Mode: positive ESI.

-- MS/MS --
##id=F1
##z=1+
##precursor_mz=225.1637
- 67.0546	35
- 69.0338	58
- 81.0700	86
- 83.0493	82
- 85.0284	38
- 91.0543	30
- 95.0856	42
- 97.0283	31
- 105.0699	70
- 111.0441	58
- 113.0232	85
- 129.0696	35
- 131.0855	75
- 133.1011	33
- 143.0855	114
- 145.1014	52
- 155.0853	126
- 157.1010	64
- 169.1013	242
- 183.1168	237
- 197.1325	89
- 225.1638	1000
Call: Ion formula C17H21+; adduct and structure open. Confidence 1.00. RT 7.1 min.
Peak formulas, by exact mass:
- 225.1638 precursor
- 197.1325 C15H17+ loss of C2H4
- 183.1168 C14H15+ loss of C3H6
- 169.1013 C13H13+ loss of C4H8
- 157.1010 C12H13+ loss of C5H8
- 155.0853 C12H11+ loss of C5H10
- 145.1014 C11H13+ loss of C6H8
- 143.0855 C11H11+ loss of C6H10
- 133.1011 C10H13+ loss of C7H8
- 131.0855 C10H11+ loss of C7H10
- 129.0696 C10H9+ loss of C7H12
- 105.0699 C8H9+
- 95.0856 C7H11+
- 91.0543 C7H7+
- 81.0700 C6H9+
- 67.0546 C5H7+

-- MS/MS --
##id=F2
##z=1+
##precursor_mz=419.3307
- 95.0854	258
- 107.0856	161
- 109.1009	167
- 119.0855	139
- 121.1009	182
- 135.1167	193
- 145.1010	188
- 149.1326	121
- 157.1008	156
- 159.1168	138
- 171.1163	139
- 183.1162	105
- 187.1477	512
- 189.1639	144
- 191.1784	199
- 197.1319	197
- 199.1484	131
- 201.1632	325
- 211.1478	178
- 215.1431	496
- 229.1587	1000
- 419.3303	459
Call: Ion formula C30H43O+; adduct and structure open. Confidence 0.97. RT 7.3 min.
Peak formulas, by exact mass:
- 419.3303 precursor
- 229.1587 C16H21O+
- 215.1431 C15H19O+
- 211.1478 C16H19+
- 201.1632 C15H21+
- 199.1484 C15H19+
- 197.1319 C15H17+
- 191.1784 C14H23+
- 189.1639 C14H21+
- 187.1477 C14H19+
- 183.1162 C14H15+
- 171.1163 C13H15+
- 159.1168 C12H15+
- 157.1008 C12H13+
- 149.1326 C11H17+
- 145.1010 C11H13+
- 135.1167 C10H15+
- 121.1009 C9H13+
- 119.0855 C9H11+
- 109.1009 C8H13+
- 107.0856 C8H11+
- 95.0854 C7H11+

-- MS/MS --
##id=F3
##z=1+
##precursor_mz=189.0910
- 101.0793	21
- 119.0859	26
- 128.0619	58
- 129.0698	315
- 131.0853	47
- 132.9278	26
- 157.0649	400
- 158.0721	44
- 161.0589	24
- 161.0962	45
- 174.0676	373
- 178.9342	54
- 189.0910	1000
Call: Ion formula C12H13O2+; adduct and structure open. Confidence 1.00. RT 7.5 min.
Peak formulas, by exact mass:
- 189.0910 precursor
- 174.0676 C11H10O2+•
- 161.0962 C11H13O+ loss of CO
- 161.0589 C10H9O2+ loss of C2H4
- 158.0721 C11H10O+•
- 157.0649 C11H9O+ loss of CH4O
- 131.0853 C10H11+ loss of C2H2O2
- 129.0698 C10H9+ loss of C2H4O2
- 128.0619 C10H8+•
- 119.0859 C9H11+ loss of C3H2O2

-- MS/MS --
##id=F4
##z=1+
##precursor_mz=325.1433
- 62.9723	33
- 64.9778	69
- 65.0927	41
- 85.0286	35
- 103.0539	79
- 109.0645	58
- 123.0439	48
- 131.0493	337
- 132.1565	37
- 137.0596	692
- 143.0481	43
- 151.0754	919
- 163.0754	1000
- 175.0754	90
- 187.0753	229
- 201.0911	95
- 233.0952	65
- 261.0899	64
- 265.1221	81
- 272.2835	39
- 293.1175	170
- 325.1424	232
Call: Level 3: related to the [M+H-2H2O]+ ion of Secoisolariciresinol, COc1cc(CC(CO)C(CO)Cc2ccc(O)c(OC)c2)ccc1O, with -H2 (-2.0157 Da). Ion formula C20H21O4+. Treat the relationship as a lead only. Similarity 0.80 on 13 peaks. RT 7.5 min.
Peak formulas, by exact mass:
- 325.1424 precursor
- 293.1175 C19H17O3+ loss of CH4O
- 265.1221 C18H17O2+ loss of C2H4O2
- 233.0952 C17H13O+ loss of C3H8O3
- 201.0911 C13H13O2+
- 187.0753 C12H11O2+
- 175.0754 C11H11O2+
- 163.0754 C10H11O2+
- 151.0754 C9H11O2+
- 137.0596 C8H9O2+
- 131.0493 C9H7O+
- 109.0645 C7H9O+
- 103.0539 C8H7+

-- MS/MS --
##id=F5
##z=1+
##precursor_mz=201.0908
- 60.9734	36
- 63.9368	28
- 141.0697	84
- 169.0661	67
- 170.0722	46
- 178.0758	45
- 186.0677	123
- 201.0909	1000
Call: Ion formula C13H13O2+; adduct and structure open. Confidence 1.00. RT 7.5 min.
Peak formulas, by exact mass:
- 201.0909 precursor
- 186.0677 C12H10O2+•
- 170.0722 C12H10O+•
- 141.0697 C11H9+ loss of C2H4O2

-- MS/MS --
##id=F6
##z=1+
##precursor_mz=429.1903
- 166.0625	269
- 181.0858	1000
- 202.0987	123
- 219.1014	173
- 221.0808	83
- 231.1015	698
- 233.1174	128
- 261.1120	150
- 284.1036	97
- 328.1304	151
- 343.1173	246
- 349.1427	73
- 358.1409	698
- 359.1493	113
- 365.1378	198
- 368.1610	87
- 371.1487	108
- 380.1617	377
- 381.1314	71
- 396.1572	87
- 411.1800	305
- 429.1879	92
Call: Ion formula C24H29O7+; adduct and structure open. Confidence 1.00. RT 7.7 min.
Peak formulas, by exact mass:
- 429.1879 precursor
- 411.1800 C24H27O6+ loss of H2O
- 380.1617 C23H24O5+•
- 371.1487 C21H23O6+ loss of C3H6O
- 365.1378 C22H21O5+ loss of C2H8O2
- 359.1493 C20H23O6+ loss of C4H6O
- 358.1409 C20H22O6+•
- 349.1427 C22H21O4+ loss of C2H8O3
- 343.1173 C19H19O6+ loss of C5H10O
- 328.1304 C19H20O5+•
- 261.1120 C15H17O4+
- 233.1174 C14H17O3+
- 231.1015 C14H15O3+
- 221.0808 C12H13O4+
- 219.1014 C13H15O3+
- 202.0987 C13H14O2+•
- 181.0858 C10H13O3+
- 166.0625 C9H10O3+•

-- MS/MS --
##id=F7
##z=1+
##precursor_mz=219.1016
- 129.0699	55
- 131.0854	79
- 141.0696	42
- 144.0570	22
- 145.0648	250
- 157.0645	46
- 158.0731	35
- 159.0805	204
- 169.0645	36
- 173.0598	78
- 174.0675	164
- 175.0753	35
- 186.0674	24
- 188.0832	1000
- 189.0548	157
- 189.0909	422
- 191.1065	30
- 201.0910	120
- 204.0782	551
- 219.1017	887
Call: Ion formula C13H15O3+; adduct and structure open. Likely class: Naphthalenes. Confidence 1.00. May be an in-source fragment of F6. RT 7.7 min.
Peak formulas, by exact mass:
- 219.1017 precursor
- 204.0782 C12H12O3+•
- 201.0910 C13H13O2+ loss of H2O
- 189.0909 C12H13O2+ loss of CH2O
- 189.0548 C11H9O3+ loss of C2H6
- 188.0832 C12H12O2+•
- 174.0675 C11H10O2+•
- 173.0598 C11H9O2+ loss of C2H6O
- 159.0805 C11H11O+ loss of C2H4O2
- 157.0645 C11H9O+ loss of C2H6O2
- 145.0648 C10H9O+ loss of C3H6O2
- 141.0696 C11H9+ loss of C2H6O3
- 131.0854 C10H11+ loss of C3H4O3
- 129.0699 C10H9+ loss of C3H6O3

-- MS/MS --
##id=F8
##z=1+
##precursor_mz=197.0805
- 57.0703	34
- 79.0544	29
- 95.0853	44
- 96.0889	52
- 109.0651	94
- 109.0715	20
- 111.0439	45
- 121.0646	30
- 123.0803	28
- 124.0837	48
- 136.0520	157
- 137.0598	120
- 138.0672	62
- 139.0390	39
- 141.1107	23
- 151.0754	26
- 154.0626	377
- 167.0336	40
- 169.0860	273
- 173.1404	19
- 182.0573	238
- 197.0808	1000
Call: C10H13O4+; most likely C10H12O4 as [M+H]+. No structure assigned. Confidence 0.96. RT 7.7 min.
Peak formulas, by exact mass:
- 197.0808 precursor
- 182.0573 C9H10O4+•
- 169.0860 C9H13O3+ loss of CO
- 167.0336 C8H7O4+ loss of C2H6
- 154.0626 C8H10O3+•
- 151.0754 C9H11O2+ loss of CH2O2
- 139.0390 C7H7O3+ loss of C3H6O
- 138.0672 C8H10O2+•
- 137.0598 C8H9O2+ loss of C2H4O2
- 136.0520 C8H8O2+•
- 123.0803 C8H11O+ loss of C2H2O3
- 121.0646 C8H9O+ loss of C2H4O3
- 111.0439 C6H7O2+ loss of C4H6O2
- 109.0651 C7H9O+ loss of C3H4O3
- 95.0853 C7H11+
- 79.0544 C6H7+
- 57.0703 C4H9+

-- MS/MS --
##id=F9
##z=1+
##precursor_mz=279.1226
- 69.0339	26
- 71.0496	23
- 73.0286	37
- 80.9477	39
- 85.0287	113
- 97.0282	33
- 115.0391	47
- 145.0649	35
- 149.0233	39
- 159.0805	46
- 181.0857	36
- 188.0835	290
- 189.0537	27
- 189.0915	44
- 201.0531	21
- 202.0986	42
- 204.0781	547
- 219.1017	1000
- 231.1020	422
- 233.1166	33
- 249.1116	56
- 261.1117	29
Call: Ion formula C15H19O5+; adduct and structure open. Confidence 0.99. RT 8.1 min.
Peak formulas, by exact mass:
- 249.1116 C14H17O4+ loss of CH2O
- 231.1020 C14H15O3+ loss of CH4O2
- 219.1017 C13H15O3+ loss of C2H4O2
- 204.0781 C12H12O3+•
- 189.0915 C12H13O2+ loss of C3H6O3
- 188.0835 C12H12O2+•
- 159.0805 C11H11O+
- 115.0391 C5H7O3+
- 85.0287 C4H5O2+

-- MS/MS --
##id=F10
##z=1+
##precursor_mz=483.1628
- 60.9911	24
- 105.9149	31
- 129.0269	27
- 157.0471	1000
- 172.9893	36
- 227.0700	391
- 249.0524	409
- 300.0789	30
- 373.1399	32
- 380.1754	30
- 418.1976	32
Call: C24H28NaO9+; most likely C24H28O9 as [M+Na]+. No structure assigned. Likely class: Coumarins and derivatives. Confidence 0.99. RT 8.1 min.
Peak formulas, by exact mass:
- 249.0524 C14H10NaO3+
- 227.0700 C14H11O3+
- 157.0471 C5H10NaO4+

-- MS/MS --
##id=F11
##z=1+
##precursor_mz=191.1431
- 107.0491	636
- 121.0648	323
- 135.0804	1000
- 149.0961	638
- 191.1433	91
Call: Ion formula C13H19O+; adduct and structure open. Confidence 1.00. RT 8.1 min.
Peak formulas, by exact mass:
- 191.1433 precursor
- 149.0961 C10H13O+ loss of C3H6
- 135.0804 C9H11O+ loss of C4H8
- 121.0648 C8H9O+ loss of C5H10
- 107.0491 C7H7O+ loss of C6H12

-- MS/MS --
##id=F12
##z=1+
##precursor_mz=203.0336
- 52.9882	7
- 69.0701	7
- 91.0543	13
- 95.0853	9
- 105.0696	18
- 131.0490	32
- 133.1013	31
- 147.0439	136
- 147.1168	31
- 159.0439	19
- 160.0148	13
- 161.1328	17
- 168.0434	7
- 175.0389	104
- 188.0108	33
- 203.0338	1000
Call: C11H7O4+; most likely C11H6O4 as [M+H]+. No structure assigned. Likely class: Coumarins and derivatives. Confidence 0.95. RT 8.5 min.
Peak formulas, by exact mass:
- 203.0338 precursor
- 175.0389 C10H7O3+ loss of CO
- 159.0439 C10H7O2+ loss of CO2
- 147.0439 C9H7O2+ loss of C2O2
- 131.0490 C9H7O+ loss of C2O3
Chance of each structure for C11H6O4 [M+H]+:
- Bergaptol, O=c1ccc2c(O)c3ccoc3cc2o1 (0.10)
- Isobergaptol, O=c1ccc2c(O)cc3occc3c2o1 (0.09)
- O=c1ccc2cc3c(cc2o1)OC1OC31 (0.07)
- Heratomol, O=c1ccc2cc(O)c3occc3c2o1 (0.03)
- something else (0.71)

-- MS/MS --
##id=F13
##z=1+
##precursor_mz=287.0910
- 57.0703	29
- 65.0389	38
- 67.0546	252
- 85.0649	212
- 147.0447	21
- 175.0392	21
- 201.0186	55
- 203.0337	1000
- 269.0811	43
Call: C16H15O5+; most likely C16H14O5 as [M+H]+. No structure assigned. Likely class: Coumarins and derivatives. Confidence 0.96. RT 8.5 min.
Peak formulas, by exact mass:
- 269.0811 C16H13O4+ loss of H2O
- 203.0337 C11H7O4+ loss of C5H8O
- 85.0649 C5H9O+
- 67.0546 C5H7+
Chance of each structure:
- Heraclenin, CC1(C)OC1COc1c2occc2cc2ccc(=O)oc12 as [M+H]+ (0.27)
- HY-N3480, C=C(C)C(O)COc1c2occc2cc2ccc(=O)oc12 as [M+H]+ (0.07)
- Heraclenol, CC(C)(O)C(O)COc1c2occc2cc2ccc(=O)oc12 as [M+H-H2O]+ (0.05)
- something else (0.61)

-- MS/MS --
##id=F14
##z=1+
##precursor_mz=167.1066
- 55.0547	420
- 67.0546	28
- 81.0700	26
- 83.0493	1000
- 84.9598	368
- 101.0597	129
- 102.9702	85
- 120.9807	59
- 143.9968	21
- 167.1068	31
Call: Ion formula C10H15O2+; adduct and structure open. Confidence 1.00. RT 8.5 min.
Peak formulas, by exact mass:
- 167.1068 precursor
- 101.0597 C5H9O2+ loss of C5H6
- 83.0493 C5H7O+ loss of C5H8O
- 55.0547 C4H7+

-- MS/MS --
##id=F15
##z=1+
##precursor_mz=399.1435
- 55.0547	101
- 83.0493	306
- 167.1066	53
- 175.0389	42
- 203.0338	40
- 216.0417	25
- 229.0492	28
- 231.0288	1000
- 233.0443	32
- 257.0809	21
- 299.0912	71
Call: Ion formula C22H23O7+; adduct and structure open. Likely class: Coumarins and derivatives. Confidence 0.99. RT 8.6 min.
Peak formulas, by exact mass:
- 299.0912 C17H15O5+
- 231.0288 C12H7O5+
- 175.0389 C10H7O3+
- 167.1066 C10H15O2+
- 83.0493 C5H7O+
- 55.0547 C4H7+
Chance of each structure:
- CC=C(C)C(=O)OC(COc1c2occc2c(OC)c2ccc(=O)oc12)C(C)(C)O as [M+H-H2O]+ (0.21)
- 7H-Furo[3,2-g][1]benzopyran, 2-butenoic acid deriv., CC=C(C)C(=O)OC(COc1c2ccoc2c(OC)c2oc(=O)ccc12)C(C)(C)O as [M+H-H2O]+ (0.12)
- C=C(C)C(COc1c2occc2c(OC)c2ccc(=O)oc12)OC(=O)C(C)=CC as [M+H]+ (in silico) (0.05)
- something else (0.62)

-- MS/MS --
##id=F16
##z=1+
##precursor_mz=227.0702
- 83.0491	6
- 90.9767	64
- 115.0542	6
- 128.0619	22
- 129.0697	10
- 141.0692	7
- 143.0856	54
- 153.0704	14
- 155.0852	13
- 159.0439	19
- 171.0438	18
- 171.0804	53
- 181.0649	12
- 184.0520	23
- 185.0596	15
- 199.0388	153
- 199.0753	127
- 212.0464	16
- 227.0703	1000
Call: Ion formula C14H11O3+; adduct and structure open. Confidence 0.99. RT 8.6 min.
Peak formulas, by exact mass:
- 227.0703 precursor
- 212.0464 C13H8O3+•
- 199.0753 C13H11O2+ loss of CO
- 199.0388 C12H7O3+ loss of C2H4
- 185.0596 C12H9O2+ loss of C2H2O
- 184.0520 C12H8O2+•
- 181.0649 C13H9O+ loss of CH2O2
- 171.0804 C12H11O+ loss of C2O2
- 171.0438 C11H7O2+ loss of C3H4O
- 159.0439 C10H7O2+ loss of C4H4O
- 155.0852 C12H11+ loss of C2O3
- 153.0704 C12H9+ loss of C2H2O3
- 143.0856 C11H11+ loss of C3O3
- 141.0692 C11H9+ loss of C3H2O3
- 129.0697 C10H9+ loss of C4H2O3
- 128.0619 C10H8+•
Chance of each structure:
- 8-(2-hydroxypropan-2-yl)furo[2,3-h]chromen-2-one, CC(C)(O)c1cc2c(ccc3ccc(=O)oc32)o1 as [M+H-H2O]+ (0.04)
- 9-prop-2-enylfuro[3,2-g]chromen-7-one, C=CCc1c2occc2cc2ccc(=O)oc12 as [M+H]+ (0.04)
- Oroselone, C=C(C)c1cc2c(ccc3ccc(=O)oc32)o1 as [M+H]+ (0.03)
- something else (0.89)

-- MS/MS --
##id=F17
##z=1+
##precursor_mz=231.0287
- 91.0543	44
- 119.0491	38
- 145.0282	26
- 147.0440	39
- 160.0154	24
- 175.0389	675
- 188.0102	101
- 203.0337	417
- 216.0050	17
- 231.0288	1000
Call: Ion formula C12H7O5+; adduct and structure open. Confidence 1.00. Possibly an in-source product of F15. RT 8.6 min.
Peak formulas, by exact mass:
- 231.0288 precursor
- 203.0337 C11H7O4+ loss of CO
- 175.0389 C10H7O3+ loss of C2O2
- 147.0440 C9H7O2+ loss of C3O3

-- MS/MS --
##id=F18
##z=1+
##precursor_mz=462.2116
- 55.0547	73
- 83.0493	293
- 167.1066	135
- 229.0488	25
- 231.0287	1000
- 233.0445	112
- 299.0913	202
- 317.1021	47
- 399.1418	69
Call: C24H32NO8+; most likely C24H28O8 as [M+NH4]+. No structure assigned. Likely class: Coumarins and derivatives. Confidence 0.99. RT 8.6 min.
Peak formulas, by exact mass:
- 317.1021 C17H17O6+
- 299.0913 C17H15O5+
- 233.0445 C12H9O5+
- 231.0287 C12H7O5+
- 167.1066 C10H15O2+
- 83.0493 C5H7O+
- 55.0547 C4H7+
Chance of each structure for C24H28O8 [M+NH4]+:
- CC=C(C)C(=O)OC(COc1c2occc2c(OC)c2ccc(=O)oc12)C(C)(C)OCC (in silico) (0.20)
- something else (0.80)

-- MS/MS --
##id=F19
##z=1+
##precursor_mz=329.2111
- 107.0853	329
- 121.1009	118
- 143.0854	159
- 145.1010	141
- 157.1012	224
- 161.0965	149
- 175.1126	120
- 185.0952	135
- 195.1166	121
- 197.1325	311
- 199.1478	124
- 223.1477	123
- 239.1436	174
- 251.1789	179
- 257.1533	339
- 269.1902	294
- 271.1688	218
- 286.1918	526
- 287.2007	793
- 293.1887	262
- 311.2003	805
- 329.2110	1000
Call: Ion formula C21H29O3+; adduct and structure open. Confidence 1.00. RT 8.9 min.
Peak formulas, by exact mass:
- 329.2110 precursor
- 311.2003 C21H27O2+ loss of H2O
- 287.2007 C19H27O2+ loss of C2H2O
- 286.1918 C19H26O2+•
- 271.1688 C18H23O2+ loss of C3H6O
- 269.1902 C19H25O+ loss of C2H4O2
- 257.1533 C17H21O2+ loss of C4H8O
- 251.1789 C19H23+ loss of C2H6O3
- 239.1436 C17H19O+ loss of C4H10O2
- 223.1477 C17H19+
- 199.1478 C15H19+
- 197.1325 C15H17+
- 195.1166 C15H15+
- 185.0952 C13H13O+
- 175.1126 C12H15O+
- 161.0965 C11H13O+
- 157.1012 C12H13+
- 145.1010 C11H13+
- 143.0854 C11H11+
- 121.1009 C9H13+
- 107.0853 C8H11+
Chance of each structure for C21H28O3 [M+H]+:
- CC(=O)C1(O)CCC2C3=CC=C4CC(=O)CCC4(C)C3CCC21C (0.25)
- Nomegestrol, CC(=O)C1(O)CCC2C3C=C(C)C4=CC(=O)CCC4C3CCC21C (0.10)
- CC(=O)C1CCC2C3=CC(=O)C4CC(=O)CCC4(C)C3CCC12C (in silico) (0.05)
- something else (0.60)

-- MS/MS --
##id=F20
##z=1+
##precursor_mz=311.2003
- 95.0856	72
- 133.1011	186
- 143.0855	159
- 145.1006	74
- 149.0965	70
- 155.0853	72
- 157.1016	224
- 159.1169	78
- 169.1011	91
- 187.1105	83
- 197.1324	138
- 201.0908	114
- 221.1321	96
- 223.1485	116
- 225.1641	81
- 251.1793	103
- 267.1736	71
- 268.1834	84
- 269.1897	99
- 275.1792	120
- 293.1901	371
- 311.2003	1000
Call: Ion formula C21H27O2+; adduct and structure open. Likely class: Steroids and steroid derivatives. Confidence 1.00. May be an in-source fragment of F19. RT 8.9 min.
Peak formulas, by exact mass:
- 311.2003 precursor
- 293.1901 C21H25O+ loss of H2O
- 275.1792 C21H23+ loss of 2 H2O
- 269.1897 C19H25O+ loss of C2H2O
- 267.1736 C19H23O+ loss of C2H4O
- 251.1793 C19H23+ loss of C2H4O2
- 225.1641 C17H21+ loss of C4H6O2
- 223.1485 C17H19+ loss of C4H8O2
- 221.1321 C17H17+ loss of C4H10O2
- 201.0908 C13H13O2+
- 197.1324 C15H17+
- 169.1011 C13H13+
- 159.1169 C12H15+
- 157.1016 C12H13+
- 155.0853 C12H11+
- 149.0965 C10H13O+
- 145.1006 C11H13+
- 143.0855 C11H11+
- 133.1011 C10H13+
- 95.0856 C7H11+

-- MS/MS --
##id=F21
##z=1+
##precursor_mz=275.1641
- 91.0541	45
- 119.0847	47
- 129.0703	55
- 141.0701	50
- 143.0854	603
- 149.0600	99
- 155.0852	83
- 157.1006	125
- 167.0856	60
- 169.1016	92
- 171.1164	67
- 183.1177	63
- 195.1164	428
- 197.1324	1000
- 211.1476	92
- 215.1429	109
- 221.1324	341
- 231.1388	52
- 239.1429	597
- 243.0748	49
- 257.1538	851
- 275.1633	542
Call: Ion formula C17H23O3+; adduct and structure open. Confidence 0.99. RT 8.9 min.
Peak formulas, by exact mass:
- 275.1633 precursor
- 257.1538 C17H21O2+ loss of H2O
- 239.1429 C17H19O+ loss of 2 H2O
- 231.1388 C15H19O2+ loss of C2H4O
- 221.1324 C17H17+ loss of 3 H2O
- 215.1429 C15H19O+ loss of C2H4O2
- 211.1476 C16H19+ loss of CH2O2 + H2O
- 197.1324 C15H17+ loss of C2H6O3
- 195.1164 C15H15+ loss of C2H8O3
- 183.1177 C14H15+ loss of C3H8O3
- 171.1164 C13H15+
- 169.1016 C13H13+
- 157.1006 C12H13+
- 155.0852 C12H11+
- 149.0600 C9H9O2+
- 143.0854 C11H11+
- 141.0701 C11H9+
- 129.0703 C10H9+
- 119.0847 C9H11+
- 91.0541 C7H7+
Chance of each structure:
- Lorneic acid G, Cc1ccc(C=CCCCC(=O)O)c(C=CC(C)O)c1 as [M+H]+ (0.37)
- CC#CCC(C)(C)C(O)C=CC1C(O)CC2OC(=O)CC21 as [M+H-H2O]+ (0.10)
- O=C1CC2C(CC(O)C2C=CC(O)CC2C=CCCC2)O1 as [M+H-H2O]+ (0.08)
- CC12CC34C=CC5OC(=O)CCC5(C)C3C(CC1C4)O2 as [M+H]+ (0.04)
- something else (0.41)

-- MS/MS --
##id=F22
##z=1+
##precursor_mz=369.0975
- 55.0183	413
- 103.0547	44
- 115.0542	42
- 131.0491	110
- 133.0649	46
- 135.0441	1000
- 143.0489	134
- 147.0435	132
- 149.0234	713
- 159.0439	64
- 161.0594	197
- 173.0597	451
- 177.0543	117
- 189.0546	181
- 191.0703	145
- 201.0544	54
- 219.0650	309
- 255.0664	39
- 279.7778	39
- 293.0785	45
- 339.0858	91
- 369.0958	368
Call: C20H17O7+; most likely C20H16O7 as [M+H]+. No structure assigned. Confidence 0.91. RT 9.1 min.
Peak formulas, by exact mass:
- 369.0958 precursor
- 339.0858 C19H15O6+ loss of CH2O
- 219.0650 C12H11O4+
- 201.0544 C12H9O3+
- 191.0703 C11H11O3+
- 189.0546 C11H9O3+
- 177.0543 C10H9O3+
- 173.0597 C11H9O2+
- 161.0594 C10H9O2+
- 159.0439 C10H7O2+
- 149.0234 C8H5O3+
- 147.0435 C9H7O2+
- 143.0489 C10H7O+
- 135.0441 C8H7O2+
- 133.0649 C9H9O+
- 131.0491 C9H7O+
- 115.0542 C9H7+
- 103.0547 C8H7+
- 55.0183 C3H3O+
Chance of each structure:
- Gmelanone, O=C1C2COC1(c1ccc3c(c1)OCO3)COC2c1ccc2c(c1)OCO2 as [M+H]+ (0.11)
- Arboreol, OC1(c2ccc3c(c2)OCO3)OCC2C(c3ccc4c(c3)OCO4)OCC21O as [M+H-H2O]+ (0.06)
- something else (0.83)

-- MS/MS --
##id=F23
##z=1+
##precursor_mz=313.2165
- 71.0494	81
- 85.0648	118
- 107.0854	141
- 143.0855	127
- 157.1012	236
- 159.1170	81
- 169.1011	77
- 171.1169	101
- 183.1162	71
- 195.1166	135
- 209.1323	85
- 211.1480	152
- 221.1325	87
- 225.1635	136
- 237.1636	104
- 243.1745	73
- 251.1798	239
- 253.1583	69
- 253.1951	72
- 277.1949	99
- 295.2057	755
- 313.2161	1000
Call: Ion formula C21H29O2+; adduct and structure open. Confidence 1.00. RT 9.2 min.
Peak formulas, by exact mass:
- 313.2161 precursor
- 295.2057 C21H27O+ loss of H2O
- 277.1949 C21H25+ loss of 2 H2O
- 253.1951 C19H25+ loss of C2H4O2
- 253.1583 C18H21O+ loss of C3H8O
- 251.1798 C19H23+ loss of C2H6O2
- 243.1745 C17H23O+ loss of C4H6O
- 237.1636 C18H21+ loss of C3H8O2
- 225.1635 C17H21+ loss of C4H8O2
- 211.1480 C16H19+
- 209.1323 C16H17+
- 195.1166 C15H15+
- 183.1162 C14H15+
- 171.1169 C13H15+
- 169.1011 C13H13+
- 159.1170 C12H15+
- 157.1012 C12H13+
- 143.0855 C11H11+
- 107.0854 C8H11+
- 85.0648 C5H9O+
- 71.0494 C4H7O+

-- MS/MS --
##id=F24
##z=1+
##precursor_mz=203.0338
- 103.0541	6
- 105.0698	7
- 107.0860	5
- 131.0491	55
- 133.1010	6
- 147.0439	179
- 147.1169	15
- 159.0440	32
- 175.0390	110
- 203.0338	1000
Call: C11H7O4+; most likely C11H6O4 as [M+H]+. No structure assigned. Likely class: Coumarins and derivatives. Confidence 0.99. RT 9.2 min.
Peak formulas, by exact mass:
- 203.0338 precursor
- 175.0390 C10H7O3+ loss of CO
- 159.0440 C10H7O2+ loss of CO2
- 147.0439 C9H7O2+ loss of C2O2
- 131.0491 C9H7O+ loss of C2O3
Chance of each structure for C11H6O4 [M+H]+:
- Bergaptol, O=c1ccc2c(O)c3ccoc3cc2o1 (0.10)
- Isobergaptol, O=c1ccc2c(O)cc3occc3c2o1 (0.09)
- O=c1ccc2cc3c(cc2o1)OC1OC31 (0.07)
- Heratomol, O=c1ccc2cc(O)c3occc3c2o1 (0.03)
- something else (0.71)

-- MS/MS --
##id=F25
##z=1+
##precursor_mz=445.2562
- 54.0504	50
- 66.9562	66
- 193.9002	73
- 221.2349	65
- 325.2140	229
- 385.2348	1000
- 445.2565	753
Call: Ion formula C24H38NaO6+; adduct and structure open. Confidence 0.92. RT 9.5 min.
Peak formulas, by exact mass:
- 445.2565 precursor
- 385.2348 C22H34NaO4+ loss of C2H4O2
- 325.2140 C20H30NaO2+

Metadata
Acquired on: Q Exactive
Preparation in this study: Natural product library plates analysed by LC-MS/MS, Q Exactive, positive ionisation mode.
Method: Q Exactive, positive mode
Material: natural product library plate
Title: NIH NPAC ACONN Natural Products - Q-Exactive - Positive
